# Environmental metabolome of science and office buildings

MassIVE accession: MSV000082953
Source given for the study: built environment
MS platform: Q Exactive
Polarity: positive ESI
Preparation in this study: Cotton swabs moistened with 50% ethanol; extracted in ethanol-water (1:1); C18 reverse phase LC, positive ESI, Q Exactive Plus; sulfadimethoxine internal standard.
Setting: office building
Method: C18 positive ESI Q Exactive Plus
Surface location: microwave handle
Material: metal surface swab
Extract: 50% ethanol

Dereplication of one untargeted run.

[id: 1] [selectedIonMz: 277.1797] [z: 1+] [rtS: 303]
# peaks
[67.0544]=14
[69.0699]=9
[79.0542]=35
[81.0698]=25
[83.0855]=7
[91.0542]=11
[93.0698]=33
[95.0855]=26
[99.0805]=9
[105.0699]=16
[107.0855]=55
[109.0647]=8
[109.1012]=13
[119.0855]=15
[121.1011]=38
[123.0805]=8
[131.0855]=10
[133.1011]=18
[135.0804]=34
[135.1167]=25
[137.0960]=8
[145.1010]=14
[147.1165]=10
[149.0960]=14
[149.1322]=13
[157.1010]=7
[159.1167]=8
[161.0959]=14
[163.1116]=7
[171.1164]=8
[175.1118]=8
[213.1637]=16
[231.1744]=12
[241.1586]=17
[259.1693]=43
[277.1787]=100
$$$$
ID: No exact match. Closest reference: FA 18:2;O3 ([M+H-2H2O]+ 293.2111), shifted by -16.0313 (-CH4). 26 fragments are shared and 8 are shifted. That gives C17H25O3+. The link is tentative.
Peak assignments: m/z 277.1787 precursor; m/z 259.1693 C17H23O2+ (loss of H2O); m/z 241.1586 C17H21O+ (loss of 2 H2O); m/z 231.1744 C16H23O+ (loss of CH2O2); m/z 213.1637 C16H21+ (loss of CH2O2 + H2O); m/z 171.1164 C13H15+ (loss of C4H10O3); m/z 163.1116 C11H15O+ (loss of C6H10O2); m/z 159.1167 C12H15+ (loss of C5H10O3); m/z 157.1010 C12H13+ (loss of C5H12O3); m/z 149.1322 C11H17+ (loss of C6H8O3); m/z 149.0960 C10H13O+ (loss of C7H12O2); m/z 147.1165 C11H15+ (loss of C6H10O3); m/z 145.1010 C11H13+ (loss of C6H12O3); m/z 137.0960 C9H13O+ (loss of C8H12O2); m/z 135.1167 C10H15+ (loss of C7H10O3); m/z 135.0804 C9H11O+ (loss of C8H14O2); m/z 133.1011 C10H13+ (loss of C7H12O3); m/z 131.0855 C10H11+ (loss of C7H14O3); m/z 123.0805 C8H11O+ (loss of C9H14O2); m/z 121.1011 C9H13+ (loss of C8H12O3); m/z 119.0855 C9H11+ (loss of C8H14O3); m/z 109.1012 C8H13+ (loss of C9H12O3); m/z 109.0647 C7H9O+ (loss of C10H16O2); m/z 107.0855 C8H11+ (loss of C9H14O3); m/z 105.0699 C8H9+ (loss of C9H16O3); m/z 95.0855 C7H11+ (loss of C10H14O3); m/z 93.0698 C7H9+ (loss of C10H16O3); m/z 91.0542 C7H7+ (loss of C10H18O3); m/z 83.0855 C6H11+ (loss of C11H14O3); m/z 81.0698 C6H9+ (loss of C11H16O3); m/z 79.0542 C6H7+ (loss of C11H18O3); m/z 69.0699 C5H9+; m/z 67.0544 C5H7+

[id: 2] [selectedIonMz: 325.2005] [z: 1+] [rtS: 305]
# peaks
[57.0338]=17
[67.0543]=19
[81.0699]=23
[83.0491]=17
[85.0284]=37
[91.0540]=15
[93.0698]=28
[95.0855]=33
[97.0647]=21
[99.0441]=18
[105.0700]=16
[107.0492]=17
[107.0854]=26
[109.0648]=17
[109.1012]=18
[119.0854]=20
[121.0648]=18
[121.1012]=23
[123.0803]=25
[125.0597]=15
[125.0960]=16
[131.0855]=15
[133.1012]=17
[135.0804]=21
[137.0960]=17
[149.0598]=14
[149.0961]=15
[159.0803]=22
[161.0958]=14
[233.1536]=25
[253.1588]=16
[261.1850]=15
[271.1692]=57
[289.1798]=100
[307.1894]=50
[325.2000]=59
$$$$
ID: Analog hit: FA 18:2;O3 | [M+H-H2O]+ | delta +13.9793 | +O -H2. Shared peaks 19, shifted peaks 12. That gives C18H29O5+. The scaffold is a hypothesis.
Peak assignments: m/z 325.2000 precursor; m/z 307.1894 C18H27O4+ (loss of H2O); m/z 289.1798 C18H25O3+ (loss of 2 H2O); m/z 271.1692 C18H23O2+ (loss of 3 H2O); m/z 253.1588 C18H21O+ (loss of H8O4); m/z 161.0958 C11H13O+ (loss of C7H16O4); m/z 159.0803 C11H11O+ (loss of C7H18O4); m/z 149.0961 C10H13O+ (loss of C8H16O4); m/z 149.0598 C9H9O2+ (loss of C9H20O3); m/z 137.0960 C9H13O+ (loss of C9H16O4); m/z 135.0804 C9H11O+ (loss of C9H18O4); m/z 133.1012 C10H13+ (loss of C8H16O5); m/z 131.0855 C10H11+ (loss of C8H18O5); m/z 125.0960 C8H13O+; m/z 125.0597 C7H9O2+; m/z 123.0803 C8H11O+; m/z 121.1012 C9H13+; m/z 121.0648 C8H9O+; m/z 119.0854 C9H11+; m/z 109.1012 C8H13+; m/z 109.0648 C7H9O+; m/z 107.0854 C8H11+; m/z 107.0492 C7H7O+; m/z 105.0700 C8H9+; m/z 97.0647 C6H9O+; m/z 95.0855 C7H11+; m/z 93.0698 C7H9+; m/z 91.0540 C7H7+; m/z 83.0491 C5H7O+; m/z 81.0699 C6H9+; m/z 67.0543 C5H7+

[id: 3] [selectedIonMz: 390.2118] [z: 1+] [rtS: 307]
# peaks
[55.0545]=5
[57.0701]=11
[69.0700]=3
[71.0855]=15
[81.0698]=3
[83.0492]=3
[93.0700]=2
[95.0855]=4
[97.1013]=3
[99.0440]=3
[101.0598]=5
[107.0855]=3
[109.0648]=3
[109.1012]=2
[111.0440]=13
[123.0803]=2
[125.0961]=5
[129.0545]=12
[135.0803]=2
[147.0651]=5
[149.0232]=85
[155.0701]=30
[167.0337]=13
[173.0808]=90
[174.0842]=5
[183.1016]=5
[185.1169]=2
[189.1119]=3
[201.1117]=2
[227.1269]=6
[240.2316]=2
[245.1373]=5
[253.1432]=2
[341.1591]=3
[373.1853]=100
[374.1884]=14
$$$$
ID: Likely formula C18H28O8 ([M+NH4]+, ion C18H32NO8+). Confidence 0.95.
Peak assignments: m/z 373.1853 C18H29O8+ (loss of NH3); m/z 245.1373 C12H21O5+ (loss of C6H11NO3); m/z 227.1269 C12H19O4+ (loss of C6H13NO4); m/z 183.1016 C10H15O3+; m/z 173.0808 C8H13O4+; m/z 167.0337 C8H7O4+; m/z 155.0701 C8H11O3+; m/z 149.0232 C8H5O3+; m/z 147.0651 C6H11O4+; m/z 129.0545 C6H9O3+; m/z 125.0961 C8H13O+; m/z 111.0440 C6H7O2+; m/z 101.0598 C5H9O2+; m/z 71.0855 C5H11+; m/z 57.0701 C4H9+; m/z 55.0545 C4H7+

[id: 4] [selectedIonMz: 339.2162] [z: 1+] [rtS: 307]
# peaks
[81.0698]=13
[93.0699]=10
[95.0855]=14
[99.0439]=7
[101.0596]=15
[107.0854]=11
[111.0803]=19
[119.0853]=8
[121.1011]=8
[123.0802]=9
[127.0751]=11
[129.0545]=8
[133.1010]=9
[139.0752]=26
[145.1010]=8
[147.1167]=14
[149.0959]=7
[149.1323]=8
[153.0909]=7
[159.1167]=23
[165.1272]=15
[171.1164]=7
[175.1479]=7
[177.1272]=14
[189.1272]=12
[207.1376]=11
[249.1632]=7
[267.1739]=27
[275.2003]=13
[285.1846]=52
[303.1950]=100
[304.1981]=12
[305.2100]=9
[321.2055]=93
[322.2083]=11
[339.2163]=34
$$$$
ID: The ion is C19H31O5+. Confidence 0.99.
Peak assignments: m/z 339.2163 precursor; m/z 321.2055 C19H29O4+ (loss of H2O); m/z 303.1950 C19H27O3+ (loss of 2 H2O); m/z 285.1846 C19H25O2+ (loss of 3 H2O); m/z 275.2003 C18H27O2+ (loss of CH2O2 + H2O); m/z 267.1739 C19H23O+ (loss of H8O4); m/z 249.1632 C19H21+ (loss of H10O5); m/z 207.1376 C13H19O2+ (loss of C6H12O3); m/z 189.1272 C13H17O+ (loss of C6H14O4); m/z 177.1272 C12H17O+ (loss of C7H14O4); m/z 175.1479 C13H19+ (loss of C6H12O5); m/z 171.1164 C13H15+ (loss of C6H16O5); m/z 165.1272 C11H17O+ (loss of C8H14O4); m/z 159.1167 C12H15+ (loss of C7H16O5); m/z 153.0909 C9H13O2+ (loss of C10H18O3); m/z 149.1323 C11H17+ (loss of C8H14O5); m/z 149.0959 C10H13O+ (loss of C9H18O4); m/z 147.1167 C11H15+ (loss of C8H16O5); m/z 145.1010 C11H13+ (loss of C8H18O5); m/z 139.0752 C8H11O2+; m/z 133.1010 C10H13+; m/z 129.0545 C6H9O3+; m/z 127.0751 C7H11O2+; m/z 123.0802 C8H11O+; m/z 121.1011 C9H13+; m/z 119.0853 C9H11+; m/z 111.0803 C7H11O+; m/z 107.0854 C8H11+; m/z 101.0596 C5H9O2+; m/z 99.0439 C5H7O2+; m/z 95.0855 C7H11+; m/z 93.0699 C7H9+; m/z 81.0698 C6H9+

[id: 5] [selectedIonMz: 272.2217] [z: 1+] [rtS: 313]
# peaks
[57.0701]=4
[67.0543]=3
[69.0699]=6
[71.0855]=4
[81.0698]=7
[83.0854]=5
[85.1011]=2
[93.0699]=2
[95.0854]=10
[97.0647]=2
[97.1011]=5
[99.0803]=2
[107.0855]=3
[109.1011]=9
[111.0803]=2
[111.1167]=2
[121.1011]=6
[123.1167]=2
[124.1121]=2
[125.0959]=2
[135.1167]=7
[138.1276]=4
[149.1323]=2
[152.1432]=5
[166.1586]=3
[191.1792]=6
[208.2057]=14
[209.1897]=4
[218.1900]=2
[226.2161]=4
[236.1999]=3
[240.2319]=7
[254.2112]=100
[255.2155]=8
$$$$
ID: Likely formula C15H29NO3 ([M+H]+, ion C15H30NO3+). Confidence 0.97.
Peak assignments: m/z 254.2112 C15H28NO2+ (loss of H2O); m/z 208.2057 C14H26N+ (loss of CH2O2 + H2O); m/z 191.1792 C14H23+ (loss of CH7NO3); m/z 152.1432 C10H18N+ (loss of C5H12O3); m/z 135.1167 C10H15+ (loss of C5H15NO3); m/z 121.1011 C9H13+ (loss of C6H17NO3); m/z 109.1011 C8H13+ (loss of C7H17NO3); m/z 97.1011 C7H13+ (loss of C8H17NO3); m/z 95.0854 C7H11+ (loss of C8H19NO3); m/z 83.0854 C6H11+ (loss of C9H19NO3); m/z 81.0698 C6H9+ (loss of C9H21NO3); m/z 71.0855 C5H11+; m/z 69.0699 C5H9+
Ranked candidates for C15H29NO3 [M+H]+: 16% 15-amino-15-oxopentadecanoic acid, NC(=O)CCCCCCCCCCCCCC(=O)O (in silico); 84% something else

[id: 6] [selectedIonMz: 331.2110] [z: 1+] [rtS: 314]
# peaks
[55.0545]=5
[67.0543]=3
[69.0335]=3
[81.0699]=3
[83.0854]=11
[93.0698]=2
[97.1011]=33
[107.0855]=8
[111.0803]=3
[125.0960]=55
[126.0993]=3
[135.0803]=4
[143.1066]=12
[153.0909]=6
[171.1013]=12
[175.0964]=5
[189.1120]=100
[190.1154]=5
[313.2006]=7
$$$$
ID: Level 3: related to MG 9:1;O2, with +C5H8 (+68.0626 Da). 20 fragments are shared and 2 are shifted. Ion C17H31O6+, neutral C17H30O6. The scaffold is a hypothesis.
Peak assignments: m/z 313.2006 C17H29O5+ (loss of H2O); m/z 189.1120 C9H17O4+ (loss of C8H14O2); m/z 171.1013 C9H15O3+ (loss of C8H16O3); m/z 153.0909 C9H13O2+ (loss of C8H18O4); m/z 143.1066 C8H15O2+ (loss of C9H16O4); m/z 135.0803 C9H11O+ (loss of C8H20O5); m/z 125.0960 C8H13O+; m/z 111.0803 C7H11O+; m/z 107.0855 C8H11+; m/z 97.1011 C7H13+; m/z 93.0698 C7H9+; m/z 83.0854 C6H11+; m/z 81.0699 C6H9+; m/z 69.0335 C4H5O+; m/z 67.0543 C5H7+; m/z 55.0545 C4H7+

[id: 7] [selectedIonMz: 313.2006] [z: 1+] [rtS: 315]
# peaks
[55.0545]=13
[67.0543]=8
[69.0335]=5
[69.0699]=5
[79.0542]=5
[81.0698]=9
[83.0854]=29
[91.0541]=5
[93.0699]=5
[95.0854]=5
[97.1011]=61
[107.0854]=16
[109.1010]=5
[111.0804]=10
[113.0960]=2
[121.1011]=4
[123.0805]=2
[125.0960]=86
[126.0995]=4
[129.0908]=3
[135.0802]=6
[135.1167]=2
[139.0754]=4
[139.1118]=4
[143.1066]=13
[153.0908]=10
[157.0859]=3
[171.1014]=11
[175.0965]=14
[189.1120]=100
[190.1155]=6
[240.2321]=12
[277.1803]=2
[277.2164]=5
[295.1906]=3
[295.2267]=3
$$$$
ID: Tentative composition C17H29O5+. Confidence 0.88.
Peak assignments: m/z 189.1120 C9H17O4+ (loss of C8H12O); m/z 175.0965 C8H15O4+ (loss of C9H14O); m/z 171.1014 C9H15O3+ (loss of C8H14O2); m/z 153.0908 C9H13O2+ (loss of C8H16O3); m/z 143.1066 C8H15O2+ (loss of C9H14O3); m/z 135.0802 C9H11O+ (loss of C8H18O4); m/z 125.0960 C8H13O+ (loss of C9H16O4); m/z 121.1011 C9H13+ (loss of C8H16O5); m/z 111.0804 C7H11O+; m/z 109.1010 C8H13+; m/z 107.0854 C8H11+; m/z 97.1011 C7H13+; m/z 95.0854 C7H11+; m/z 93.0699 C7H9+; m/z 91.0541 C7H7+; m/z 83.0854 C6H11+; m/z 81.0698 C6H9+; m/z 79.0542 C6H7+; m/z 69.0699 C5H9+; m/z 69.0335 C4H5O+; m/z 67.0543 C5H7+; m/z 55.0545 C4H7+

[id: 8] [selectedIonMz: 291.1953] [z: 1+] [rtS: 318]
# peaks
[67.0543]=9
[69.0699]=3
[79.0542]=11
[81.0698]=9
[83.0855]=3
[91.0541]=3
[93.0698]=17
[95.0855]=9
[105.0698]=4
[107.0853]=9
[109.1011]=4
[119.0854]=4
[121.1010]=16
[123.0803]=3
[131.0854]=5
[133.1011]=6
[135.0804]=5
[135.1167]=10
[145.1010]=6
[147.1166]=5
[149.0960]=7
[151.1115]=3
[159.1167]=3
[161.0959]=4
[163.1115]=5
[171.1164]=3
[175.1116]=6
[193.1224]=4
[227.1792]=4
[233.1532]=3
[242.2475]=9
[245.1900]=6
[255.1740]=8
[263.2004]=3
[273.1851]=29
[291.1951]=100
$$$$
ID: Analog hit: FA 18:2;O3 | [M+H-2H2O]+ | delta -2.0157 | -H2. (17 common, 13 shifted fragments) That gives C18H27O3+. The link is tentative.
Peak assignments: m/z 291.1951 precursor; m/z 273.1851 C18H25O2+ (loss of H2O); m/z 255.1740 C18H23O+ (loss of 2 H2O); m/z 245.1900 C17H25O+ (loss of CH2O2); m/z 227.1792 C17H23+ (loss of CH2O2 + H2O); m/z 171.1164 C13H15+ (loss of C5H12O3); m/z 163.1115 C11H15O+ (loss of C7H12O2); m/z 161.0959 C11H13O+ (loss of C7H14O2); m/z 159.1167 C12H15+ (loss of C6H12O3); m/z 151.1115 C10H15O+ (loss of C8H12O2); m/z 149.0960 C10H13O+ (loss of C8H14O2); m/z 147.1166 C11H15+ (loss of C7H12O3); m/z 145.1010 C11H13+ (loss of C7H14O3); m/z 135.1167 C10H15+ (loss of C8H12O3); m/z 135.0804 C9H11O+ (loss of C9H16O2); m/z 133.1011 C10H13+ (loss of C8H14O3); m/z 131.0854 C10H11+ (loss of C8H16O3); m/z 123.0803 C8H11O+ (loss of C10H16O2); m/z 121.1010 C9H13+ (loss of C9H14O3); m/z 119.0854 C9H11+ (loss of C9H16O3); m/z 109.1011 C8H13+ (loss of C10H14O3); m/z 107.0853 C8H11+ (loss of C10H16O3); m/z 105.0698 C8H9+ (loss of C10H18O3); m/z 95.0855 C7H11+ (loss of C11H16O3); m/z 93.0698 C7H9+ (loss of C11H18O3); m/z 91.0541 C7H7+; m/z 83.0855 C6H11+; m/z 81.0698 C6H9+; m/z 79.0542 C6H7+; m/z 69.0699 C5H9+; m/z 67.0543 C5H7+

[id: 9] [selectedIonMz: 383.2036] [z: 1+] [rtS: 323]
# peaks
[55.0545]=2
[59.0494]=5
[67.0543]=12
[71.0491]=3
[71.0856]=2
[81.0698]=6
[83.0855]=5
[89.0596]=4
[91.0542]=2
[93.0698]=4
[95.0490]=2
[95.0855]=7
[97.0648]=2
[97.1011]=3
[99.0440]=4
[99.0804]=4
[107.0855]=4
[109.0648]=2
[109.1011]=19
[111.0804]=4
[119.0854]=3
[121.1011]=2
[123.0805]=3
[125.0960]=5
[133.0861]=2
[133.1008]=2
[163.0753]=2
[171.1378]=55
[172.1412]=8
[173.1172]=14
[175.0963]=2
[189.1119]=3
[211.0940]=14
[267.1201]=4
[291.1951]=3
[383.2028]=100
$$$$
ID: The ion is C18H32NaO7+. Another ion of the same compound would help confirm this. Confidence 0.94.
Peak assignments: m/z 383.2028 precursor; m/z 291.1951 C18H27O3+ (loss of H5NaO4); m/z 267.1201 C12H20NaO5+ (loss of C6H12O2); m/z 211.0940 C9H16NaO4+ (loss of C9H16O3); m/z 189.1119 C9H17O4+ (loss of C9H15NaO3); m/z 175.0963 C8H15O4+; m/z 173.1172 C9H17O3+; m/z 171.1378 C10H19O2+; m/z 163.0753 C10H11O2+; m/z 133.1008 C10H13+; m/z 125.0960 C8H13O+; m/z 123.0805 C8H11O+; m/z 121.1011 C9H13+; m/z 119.0854 C9H11+; m/z 111.0804 C7H11O+; m/z 109.1011 C8H13+; m/z 109.0648 C7H9O+; m/z 107.0855 C8H11+; m/z 99.0804 C6H11O+; m/z 99.0440 C5H7O2+; m/z 97.1011 C7H13+; m/z 97.0648 C6H9O+; m/z 95.0855 C7H11+; m/z 93.0698 C7H9+; m/z 89.0596 C4H9O2+; m/z 83.0855 C6H11+; m/z 81.0698 C6H9+; m/z 71.0491 C4H7O+; m/z 67.0543 C5H7+; m/z 59.0494 C3H7O+; m/z 55.0545 C4H7+

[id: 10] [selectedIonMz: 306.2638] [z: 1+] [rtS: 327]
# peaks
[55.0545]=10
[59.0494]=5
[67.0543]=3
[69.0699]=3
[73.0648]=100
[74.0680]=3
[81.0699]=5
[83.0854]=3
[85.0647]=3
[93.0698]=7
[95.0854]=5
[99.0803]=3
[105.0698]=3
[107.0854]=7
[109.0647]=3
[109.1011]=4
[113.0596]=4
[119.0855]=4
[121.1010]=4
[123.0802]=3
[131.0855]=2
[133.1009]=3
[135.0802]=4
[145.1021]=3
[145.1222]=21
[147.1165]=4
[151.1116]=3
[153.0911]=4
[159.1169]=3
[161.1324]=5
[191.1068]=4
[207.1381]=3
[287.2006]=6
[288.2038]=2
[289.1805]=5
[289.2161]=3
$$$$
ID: The ion is C16H36NO4+. Confidence 0.94.
Peak assignments: m/z 161.1324 C12H17+ (loss of C4H19NO4); m/z 147.1165 C11H15+ (loss of C5H21NO4); m/z 145.1222 C8H17O2+ (loss of C8H19NO2); m/z 135.0802 C9H11O+ (loss of C7H25NO3); m/z 107.0854 C8H11+ (loss of C8H25NO4); m/z 95.0854 C7H11+; m/z 93.0698 C7H9+; m/z 81.0699 C6H9+; m/z 73.0648 C4H9O+; m/z 59.0494 C3H7O+; m/z 55.0545 C4H7+
Ranked candidates for C16H32O4 [M+NH4]+: 34% 1,6,11,16-tetraoxacycloicosane, C1CCOCCCCOCCCCOCCCCOC1; 66% something else

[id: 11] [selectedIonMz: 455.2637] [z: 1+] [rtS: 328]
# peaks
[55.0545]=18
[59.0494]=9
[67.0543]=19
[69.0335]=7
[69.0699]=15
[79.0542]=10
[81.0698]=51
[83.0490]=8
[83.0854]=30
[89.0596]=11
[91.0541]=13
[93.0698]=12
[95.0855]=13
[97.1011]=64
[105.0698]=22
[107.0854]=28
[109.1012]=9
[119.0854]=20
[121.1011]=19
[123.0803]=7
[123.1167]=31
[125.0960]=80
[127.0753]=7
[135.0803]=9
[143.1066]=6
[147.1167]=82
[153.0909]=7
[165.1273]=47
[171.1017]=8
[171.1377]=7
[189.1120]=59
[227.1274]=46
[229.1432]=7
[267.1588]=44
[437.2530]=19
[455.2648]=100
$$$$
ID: The ion is C24H39O8+. Confidence 0.95.
Peak assignments: m/z 455.2648 precursor; m/z 437.2530 C24H37O7+ (loss of H2O); m/z 267.1588 C15H23O4+ (loss of C9H16O4); m/z 229.1432 C12H21O4+; m/z 227.1274 C12H19O4+; m/z 189.1120 C9H17O4+; m/z 171.1377 C10H19O2+; m/z 171.1017 C9H15O3+; m/z 165.1273 C11H17O+; m/z 153.0909 C9H13O2+; m/z 147.1167 C11H15+; m/z 143.1066 C8H15O2+; m/z 135.0803 C9H11O+; m/z 127.0753 C7H11O2+; m/z 125.0960 C8H13O+; m/z 123.1167 C9H15+; m/z 123.0803 C8H11O+; m/z 121.1011 C9H13+; m/z 119.0854 C9H11+; m/z 109.1012 C8H13+; m/z 107.0854 C8H11+; m/z 105.0698 C8H9+; m/z 97.1011 C7H13+; m/z 95.0855 C7H11+; m/z 93.0698 C7H9+; m/z 91.0541 C7H7+; m/z 89.0596 C4H9O2+; m/z 83.0854 C6H11+; m/z 83.0490 C5H7O+; m/z 81.0698 C6H9+; m/z 79.0542 C6H7+; m/z 69.0699 C5H9+; m/z 69.0335 C4H5O+; m/z 67.0543 C5H7+; m/z 59.0494 C3H7O+; m/z 55.0545 C4H7+

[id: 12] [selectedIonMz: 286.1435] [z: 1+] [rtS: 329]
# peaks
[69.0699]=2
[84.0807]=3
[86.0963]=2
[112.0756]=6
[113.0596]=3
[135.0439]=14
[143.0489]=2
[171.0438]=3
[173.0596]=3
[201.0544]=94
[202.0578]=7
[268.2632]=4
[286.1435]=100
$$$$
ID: Neutral formula C17H19NO3 ([M+H]+); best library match Piperine, SMILES c1(C=CC=CC(=O)N2CCCCC2)ccc2c(c1)OCO2.
Peak assignments: m/z 286.1435 precursor; m/z 201.0544 C12H9O3+ (*C(=O)C=CC=Cc1ccc2c(c1)OCO2); m/z 173.0596 C11H9O2+ (*C=CC=Cc1ccc2c(c1)OCO2); m/z 171.0438 C11H7O2+ (loss of C6H13NO); m/z 143.0489 C10H7O+ (loss of C7H13NO2); m/z 135.0439 C8H7O2+ (loss of C9H13NO); m/z 112.0756 C6H10NO+ (*C(=O)N1CCCCC1); m/z 86.0963 C5H12N+ (*N1CCCCC1); m/z 84.0807 C5H10N+ tetrahydropyridinium (piperidine type)

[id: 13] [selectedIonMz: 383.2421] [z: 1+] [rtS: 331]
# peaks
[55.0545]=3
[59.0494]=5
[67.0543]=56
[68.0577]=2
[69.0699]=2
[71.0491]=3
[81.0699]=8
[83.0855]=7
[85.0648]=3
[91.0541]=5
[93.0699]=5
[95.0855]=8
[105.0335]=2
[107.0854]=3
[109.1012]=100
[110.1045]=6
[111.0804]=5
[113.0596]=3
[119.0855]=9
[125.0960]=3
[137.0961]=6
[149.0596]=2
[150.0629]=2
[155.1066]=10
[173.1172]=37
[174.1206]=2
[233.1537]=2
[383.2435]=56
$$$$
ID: Tentative composition C21H35O6+. Another ion of the same compound would help confirm this. Confidence 0.67.
Peak assignments: m/z 383.2435 precursor; m/z 173.1172 C9H17O3+; m/z 155.1066 C9H15O2+; m/z 137.0961 C9H13O+; m/z 119.0855 C9H11+; m/z 111.0804 C7H11O+; m/z 109.1012 C8H13+; m/z 95.0855 C7H11+; m/z 93.0699 C7H9+; m/z 91.0541 C7H7+; m/z 83.0855 C6H11+; m/z 81.0699 C6H9+; m/z 67.0543 C5H7+; m/z 59.0494 C3H7O+

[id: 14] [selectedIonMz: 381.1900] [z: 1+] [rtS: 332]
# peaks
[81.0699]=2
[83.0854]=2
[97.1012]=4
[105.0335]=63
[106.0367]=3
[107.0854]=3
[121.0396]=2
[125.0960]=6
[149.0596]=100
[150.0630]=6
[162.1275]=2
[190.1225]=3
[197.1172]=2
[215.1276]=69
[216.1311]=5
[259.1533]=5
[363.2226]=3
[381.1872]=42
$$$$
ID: Likely formula C20H28O7 ([M+H]+, ion C20H29O7+). Confidence 0.97.
Peak assignments: m/z 381.1872 precursor; m/z 259.1533 C13H23O5+ (loss of C7H6O2); m/z 215.1276 C11H19O4+ (loss of C9H10O3); m/z 149.0596 C9H9O2+; m/z 125.0960 C8H13O+; m/z 105.0335 C7H5O+; m/z 97.1012 C7H13+
Ranked candidates for C20H28O7 [M+H]+: 20% O=C(O)CCCCCCCC(=O)OCCOCCOC(=O)c1ccccc1 (in silico); 80% something else

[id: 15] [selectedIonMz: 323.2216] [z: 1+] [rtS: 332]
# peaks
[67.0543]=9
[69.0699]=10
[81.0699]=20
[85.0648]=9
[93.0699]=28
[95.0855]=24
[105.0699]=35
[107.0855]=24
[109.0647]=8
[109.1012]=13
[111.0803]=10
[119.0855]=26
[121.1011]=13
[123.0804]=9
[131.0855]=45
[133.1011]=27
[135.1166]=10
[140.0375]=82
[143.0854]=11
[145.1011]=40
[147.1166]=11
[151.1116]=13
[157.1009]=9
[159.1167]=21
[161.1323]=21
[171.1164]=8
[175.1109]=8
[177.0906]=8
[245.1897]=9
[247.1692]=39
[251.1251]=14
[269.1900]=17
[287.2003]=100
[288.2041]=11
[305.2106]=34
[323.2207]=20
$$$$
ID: The ion is C19H31O4+. Confidence 0.99.
Peak assignments: m/z 323.2207 precursor; m/z 305.2106 C19H29O3+ (loss of H2O); m/z 287.2003 C19H27O2+ (loss of 2 H2O); m/z 269.1900 C19H25O+ (loss of 3 H2O); m/z 247.1692 C16H23O2+ (loss of C3H8O2); m/z 245.1897 C17H25O+ (loss of C2H6O3); m/z 177.0906 C11H13O2+ (loss of C8H18O2); m/z 175.1109 C12H15O+ (loss of C7H16O3); m/z 171.1164 C13H15+ (loss of C6H16O4); m/z 161.1323 C12H17+ (loss of C7H14O4); m/z 159.1167 C12H15+ (loss of C7H16O4); m/z 157.1009 C12H13+ (loss of C7H18O4); m/z 151.1116 C10H15O+ (loss of C9H16O3); m/z 147.1166 C11H15+ (loss of C8H16O4); m/z 145.1011 C11H13+ (loss of C8H18O4); m/z 143.0854 C11H11+ (loss of C8H20O4); m/z 135.1166 C10H15+ (loss of C9H16O4); m/z 133.1011 C10H13+ (loss of C9H18O4); m/z 131.0855 C10H11+ (loss of C9H20O4); m/z 123.0804 C8H11O+; m/z 121.1011 C9H13+; m/z 119.0855 C9H11+; m/z 111.0803 C7H11O+; m/z 109.1012 C8H13+; m/z 109.0647 C7H9O+; m/z 107.0855 C8H11+; m/z 105.0699 C8H9+; m/z 95.0855 C7H11+; m/z 93.0699 C7H9+; m/z 85.0648 C5H9O+; m/z 81.0699 C6H9+; m/z 69.0699 C5H9+; m/z 67.0543 C5H7+

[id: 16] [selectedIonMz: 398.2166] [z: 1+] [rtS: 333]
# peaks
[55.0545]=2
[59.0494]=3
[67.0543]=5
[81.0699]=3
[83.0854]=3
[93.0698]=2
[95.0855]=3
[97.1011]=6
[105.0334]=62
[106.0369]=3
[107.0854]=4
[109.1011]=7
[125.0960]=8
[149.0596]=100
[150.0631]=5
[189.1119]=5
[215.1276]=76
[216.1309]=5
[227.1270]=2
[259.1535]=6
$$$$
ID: Likely formula C20H28O7 ([M+NH4]+, ion C20H32NO7+). Class: Benzene and substituted derivatives. Confidence 0.99.
Peak assignments: m/z 259.1535 C13H23O5+ (loss of C7H9NO2); m/z 215.1276 C11H19O4+ (loss of C9H13NO3); m/z 189.1119 C9H17O4+; m/z 149.0596 C9H9O2+; m/z 125.0960 C8H13O+; m/z 109.1011 C8H13+; m/z 105.0334 C7H5O+; m/z 97.1011 C7H13+; m/z 67.0543 C5H7+
Ranked candidates for C20H28O7 [M+NH4]+: 20% O=C(O)CCCCCCCC(=O)OCCOCCOC(=O)c1ccccc1 (in silico); 80% something else

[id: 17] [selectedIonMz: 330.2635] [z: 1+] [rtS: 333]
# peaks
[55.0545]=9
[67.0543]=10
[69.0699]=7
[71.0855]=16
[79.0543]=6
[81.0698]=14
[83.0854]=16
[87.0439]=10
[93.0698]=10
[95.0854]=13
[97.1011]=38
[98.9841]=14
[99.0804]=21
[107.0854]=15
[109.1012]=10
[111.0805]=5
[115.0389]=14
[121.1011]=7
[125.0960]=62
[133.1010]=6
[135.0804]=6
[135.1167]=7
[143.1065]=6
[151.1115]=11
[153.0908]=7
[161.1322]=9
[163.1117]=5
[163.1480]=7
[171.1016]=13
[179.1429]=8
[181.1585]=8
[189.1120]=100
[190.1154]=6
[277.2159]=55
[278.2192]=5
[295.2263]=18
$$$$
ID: Likely formula C18H32O4 ([M+NH4]+, ion C18H36NO4+). Confidence 0.98.
Peak assignments: m/z 295.2263 C18H31O3+ (loss of H2O + NH3); m/z 277.2159 C18H29O2+ (loss of 2 H2O + NH3); m/z 189.1120 C9H17O4+ (loss of C9H19N); m/z 181.1585 C12H21O+ (loss of C6H15NO3); m/z 179.1429 C12H19O+ (loss of C6H17NO3); m/z 171.1016 C9H15O3+ (loss of C9H21NO); m/z 163.1480 C12H19+ (loss of C6H17NO4); m/z 163.1117 C11H15O+ (loss of C7H21NO3); m/z 161.1322 C12H17+ (loss of C6H19NO4); m/z 153.0908 C9H13O2+ (loss of C9H23NO2); m/z 151.1115 C10H15O+ (loss of C8H21NO3); m/z 143.1065 C8H15O2+ (loss of C10H21NO2); m/z 135.1167 C10H15+ (loss of C8H21NO4); m/z 135.0804 C9H11O+ (loss of C9H25NO3); m/z 133.1010 C10H13+ (loss of C8H23NO4); m/z 125.0960 C8H13O+; m/z 121.1011 C9H13+; m/z 115.0389 C5H7O3+; m/z 111.0805 C7H11O+; m/z 109.1012 C8H13+; m/z 107.0854 C8H11+; m/z 99.0804 C6H11O+; m/z 97.1011 C7H13+; m/z 95.0854 C7H11+; m/z 93.0698 C7H9+; m/z 87.0439 C4H7O2+; m/z 83.0854 C6H11+; m/z 81.0698 C6H9+; m/z 79.0543 C6H7+; m/z 71.0855 C5H11+; m/z 69.0699 C5H9+; m/z 67.0543 C5H7+; m/z 55.0545 C4H7+

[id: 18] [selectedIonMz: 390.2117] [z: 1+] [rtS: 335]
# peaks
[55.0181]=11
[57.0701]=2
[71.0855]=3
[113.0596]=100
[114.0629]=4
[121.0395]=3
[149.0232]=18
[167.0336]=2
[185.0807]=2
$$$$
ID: Tentative composition C18H32NO8+. Confidence 0.66.
Peak assignments: m/z 149.0232 C8H5O3+; m/z 113.0596 C6H9O2+; m/z 55.0181 C3H3O+
